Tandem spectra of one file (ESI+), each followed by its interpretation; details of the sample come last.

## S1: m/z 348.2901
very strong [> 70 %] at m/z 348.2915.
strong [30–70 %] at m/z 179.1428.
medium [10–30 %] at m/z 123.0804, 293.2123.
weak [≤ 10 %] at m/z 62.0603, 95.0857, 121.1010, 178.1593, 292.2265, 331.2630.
Ion formula C22H38NO2+; adduct and structure open. (p = 0.94). It comes off at 526 s.
Assigned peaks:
- 348.2915 precursor
- 331.2630 C22H35O2+ (NH3 lost)
- 292.2265 C18H30NO2+ (C4H8 lost)
- 179.1428 C12H19O+
- 178.1593 C12H20N+
- 123.0804 C8H11O+
- 121.1010 C9H13+
- 95.0857 C7H11+
- 62.0603 C2H8NO+

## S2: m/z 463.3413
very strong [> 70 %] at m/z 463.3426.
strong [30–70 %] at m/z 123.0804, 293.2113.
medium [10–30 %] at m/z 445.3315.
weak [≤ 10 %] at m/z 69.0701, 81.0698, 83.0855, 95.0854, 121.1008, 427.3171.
Ion formula C28H47O5+; adduct and structure open. (p = 0.95). It comes off at 543 s.
Assigned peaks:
- 463.3426 precursor
- 445.3315 C28H45O4+ (H2O lost)
- 293.2113 C18H29O3+
- 123.0804 C8H11O+
- 121.1008 C9H13+
- 95.0854 C7H11+
- 83.0855 C6H11+
- 81.0698 C6H9+
- 69.0701 C5H9+

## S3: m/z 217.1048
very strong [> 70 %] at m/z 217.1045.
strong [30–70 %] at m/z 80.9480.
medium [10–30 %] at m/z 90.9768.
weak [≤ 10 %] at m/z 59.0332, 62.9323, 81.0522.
No confident match or formula. It comes off at 550 s.

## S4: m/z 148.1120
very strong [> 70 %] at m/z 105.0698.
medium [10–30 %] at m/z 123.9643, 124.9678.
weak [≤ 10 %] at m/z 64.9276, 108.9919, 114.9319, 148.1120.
Ion formula C10H14N+; adduct and structure open. (p = 0.99). It comes off at 554 s.
Assigned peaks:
- 148.1120 precursor
- 105.0698 C8H9+ (C2H5N lost)

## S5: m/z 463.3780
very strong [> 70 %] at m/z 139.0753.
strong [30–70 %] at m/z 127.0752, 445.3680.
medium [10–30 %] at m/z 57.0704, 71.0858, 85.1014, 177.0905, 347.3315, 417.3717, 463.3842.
Ion formula C29H51O4+; adduct and structure open. (p = 0.98). It comes off at 556 s.
Assigned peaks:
- 445.3680 C29H49O3+ (H2O lost)
- 417.3717 C28H49O2+ (CH2O2 lost)
- 347.3315 C24H43O+
- 177.0905 C11H13O2+
- 139.0753 C8H11O2+
- 127.0752 C7H11O2+
- 85.1014 C6H13+
- 71.0858 C5H11+
- 57.0704 C4H9+

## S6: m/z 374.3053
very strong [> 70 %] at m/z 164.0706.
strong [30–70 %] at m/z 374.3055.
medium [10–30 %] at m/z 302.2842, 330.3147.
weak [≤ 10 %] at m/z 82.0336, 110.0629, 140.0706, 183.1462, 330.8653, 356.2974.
Ion formula C24H40NO2+; adduct and structure open. (p = 0.99). It comes off at 557 s.
Assigned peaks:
- 374.3055 precursor
- 330.3147 C23H40N+ (CO2 lost)
- 302.2842 C21H36N+ (C3H4O2 lost)
- 164.0706 C9H10NO2+
- 140.0706 C7H10NO2+

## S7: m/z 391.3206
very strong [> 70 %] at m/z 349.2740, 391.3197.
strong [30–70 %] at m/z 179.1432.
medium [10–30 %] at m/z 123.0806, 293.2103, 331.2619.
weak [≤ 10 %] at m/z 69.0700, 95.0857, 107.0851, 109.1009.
Best ion formula, uncertain: C25H43O3+. (p = 0.70). It comes off at 561 s.
Assigned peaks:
- 391.3197 precursor
- 349.2740 C22H37O3+ (C3H6 lost)
- 293.2103 C18H29O3+ (C7H14 lost)
- 179.1432 C12H19O+
- 123.0806 C8H11O+
- 109.1009 C8H13+
- 107.0851 C8H11+
- 95.0857 C7H11+
- 69.0700 C5H9+

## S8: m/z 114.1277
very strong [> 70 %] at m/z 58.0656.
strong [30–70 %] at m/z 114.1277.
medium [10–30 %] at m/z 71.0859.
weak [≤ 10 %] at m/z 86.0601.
Ion formula C7H16N+; adduct and structure open. (p = 0.97). It comes off at 569 s.
Assigned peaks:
- 114.1277 precursor
- 71.0859 C5H11+ (C2H5N lost)
- 58.0656 C3H8N+ (C4H8 lost)

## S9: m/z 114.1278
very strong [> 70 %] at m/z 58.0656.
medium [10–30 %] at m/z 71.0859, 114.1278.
Ion formula C7H16N+; adduct and structure open. (p = 0.97). It comes off at 591 s.
Assigned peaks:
- 114.1278 precursor
- 71.0859 C5H11+ (C2H5N lost)
- 58.0656 C3H8N+ (C4H8 lost)

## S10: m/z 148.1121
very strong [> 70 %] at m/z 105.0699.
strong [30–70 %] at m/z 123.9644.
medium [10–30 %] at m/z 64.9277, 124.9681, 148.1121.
Ion formula C10H14N+; adduct and structure open. (p = 0.99). It comes off at 612 s.
Assigned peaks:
- 148.1121 precursor
- 105.0699 C8H9+ (C2H5N lost)

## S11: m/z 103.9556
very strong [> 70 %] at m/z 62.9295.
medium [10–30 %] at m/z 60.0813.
No annotation. It comes off at 692 s.

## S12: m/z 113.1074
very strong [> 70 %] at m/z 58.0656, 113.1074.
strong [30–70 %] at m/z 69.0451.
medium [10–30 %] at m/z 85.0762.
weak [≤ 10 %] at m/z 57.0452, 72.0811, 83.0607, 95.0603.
C6H13N2+; most likely C6H12N2 as [M+H]+. No structure assigned. (p = 0.81). It comes off at 705 s.
Structure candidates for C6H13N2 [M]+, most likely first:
- 15% cyanomethyl-ethyl-dimethylazanium, CC[N+](C)(C)CC#N
- 85% not listed
Assigned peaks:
- 113.1074 precursor
- 85.0762 C4H9N2+ (C2H4 lost)
- 83.0607 C4H7N2+ (C2H6 lost)
- 72.0811 C4H10N+ (C2H3N lost)
- 69.0451 C3H5N2+ (C3H8 lost)
- 58.0656 C3H8N+ (C3H5N lost)

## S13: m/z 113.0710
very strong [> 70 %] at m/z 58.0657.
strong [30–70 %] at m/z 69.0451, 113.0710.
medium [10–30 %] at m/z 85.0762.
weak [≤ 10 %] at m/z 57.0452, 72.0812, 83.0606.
Ion formula C5H9N2O+; adduct and structure open. (p = 1.00). It comes off at 706 s.
Assigned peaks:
- 113.0710 precursor
- 85.0762 C4H9N2+ (CO lost)
- 83.0606 C4H7N2+ (CH2O lost)
- 69.0451 C3H5N2+ (C2H4O lost)
- 58.0657 C3H8N+ (C2HNO lost)

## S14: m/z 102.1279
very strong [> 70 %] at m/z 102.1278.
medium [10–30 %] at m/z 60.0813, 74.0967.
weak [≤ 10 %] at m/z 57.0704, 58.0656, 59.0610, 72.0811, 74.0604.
Ion formula C6H16N+; adduct and structure open. (p = 1.00). It comes off at 707 s.
Assigned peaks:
- 102.1278 precursor
- 74.0967 C4H12N+ (C2H4 lost)
- 72.0811 C4H10N+ (C2H6 lost)
- 60.0813 C3H10N+ (C3H6 lost)
- 58.0656 C3H8N+ (C3H8 lost)
- 57.0704 C4H9+ (C2H7N lost)

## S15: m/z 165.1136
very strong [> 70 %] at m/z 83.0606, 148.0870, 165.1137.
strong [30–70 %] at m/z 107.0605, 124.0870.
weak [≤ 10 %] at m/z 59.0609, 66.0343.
Ion formula C8H13N4+; adduct and structure open. (p = 1.00). It comes off at 708 s.
Assigned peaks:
- 165.1137 precursor
- 148.0870 C8H10N3+ (NH3 lost)
- 124.0870 C6H10N3+ (C2H3N lost)
- 107.0605 C6H7N2+ (C2H6N2 lost)
- 83.0606 C4H7N2+ (C4H6N2 lost)
- 66.0343 C4H4N+ (C4H9N3 lost)
- 59.0609 C2H7N2+

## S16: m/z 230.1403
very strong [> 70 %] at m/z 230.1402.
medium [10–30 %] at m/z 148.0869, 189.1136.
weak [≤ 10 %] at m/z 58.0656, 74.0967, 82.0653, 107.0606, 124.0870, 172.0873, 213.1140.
Ion formula C12H16N5+; adduct and structure open. (p = 1.00). It comes off at 709 s.
Assigned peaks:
- 230.1402 precursor
- 213.1140 C12H13N4+ (NH3 lost)
- 189.1136 C10H13N4+ (C2H3N lost)
- 172.0873 C10H10N3+ (C2H6N2 lost)
- 148.0869 C8H10N3+ (C4H6N2 lost)
- 124.0870 C6H10N3+
- 107.0606 C6H7N2+
- 82.0653 C5H8N+
- 74.0967 C4H12N+
- 58.0656 C3H8N+

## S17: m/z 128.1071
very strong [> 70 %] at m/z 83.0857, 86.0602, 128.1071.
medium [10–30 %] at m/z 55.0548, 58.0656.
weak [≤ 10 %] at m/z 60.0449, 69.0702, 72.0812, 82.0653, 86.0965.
Ion formula C7H14NO+; adduct and structure open. (p = 1.00). It comes off at 709 s.
Assigned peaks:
- 128.1071 precursor
- 86.0965 C5H12N+ (C2H2O lost)
- 86.0602 C4H8NO+ (C3H6 lost)
- 83.0857 C6H11+ (CH3NO lost)
- 69.0702 C5H9+ (C2H5NO lost)
- 58.0656 C3H8N+ (C4H6O lost)
- 55.0548 C4H7+ (C3H7NO lost)

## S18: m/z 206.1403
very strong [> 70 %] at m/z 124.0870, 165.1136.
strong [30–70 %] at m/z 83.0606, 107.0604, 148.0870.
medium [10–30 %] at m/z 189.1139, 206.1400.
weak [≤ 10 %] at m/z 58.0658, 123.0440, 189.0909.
Ion formula C10H16N5+; adduct and structure open. (p = 1.00). It comes off at 709 s.
Assigned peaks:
- 206.1400 precursor
- 189.1139 C10H13N4+ (NH3 lost)
- 165.1136 C8H13N4+ (C2H3N lost)
- 148.0870 C8H10N3+ (C2H6N2 lost)
- 124.0870 C6H10N3+ (C4H6N2 lost)
- 107.0604 C6H7N2+ (C4H9N3 lost)
- 83.0606 C4H7N2+
- 58.0658 C3H8N+

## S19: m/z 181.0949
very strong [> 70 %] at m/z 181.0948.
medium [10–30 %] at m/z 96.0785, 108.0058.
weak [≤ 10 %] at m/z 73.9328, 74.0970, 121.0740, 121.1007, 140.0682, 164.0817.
C7H14N2NaO2+; most likely C7H14N2O2 as [M+Na]+. No structure assigned. (p = 0.96). It comes off at 710 s.
Structure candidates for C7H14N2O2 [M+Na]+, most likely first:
- 14% N-(diethylcarbamoyl)acetamide, CCN(CC)C(=O)NC(C)=O
- 86% not listed
Assigned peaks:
- 181.0948 precursor
- 140.0682 C5H11NNaO2+ (C2H3N lost)
- 121.0740 C5H10N2Na+ (C2H4O2 lost)
- 108.0058 C3H3NNaO2+ (C4H11N lost)
- 96.0785 C4H11NNa+ (C3H3NO2 lost)
- 74.0970 C4H12N+

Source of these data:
Source given for the study: environmental samples
Instrument: Q Exactive
Study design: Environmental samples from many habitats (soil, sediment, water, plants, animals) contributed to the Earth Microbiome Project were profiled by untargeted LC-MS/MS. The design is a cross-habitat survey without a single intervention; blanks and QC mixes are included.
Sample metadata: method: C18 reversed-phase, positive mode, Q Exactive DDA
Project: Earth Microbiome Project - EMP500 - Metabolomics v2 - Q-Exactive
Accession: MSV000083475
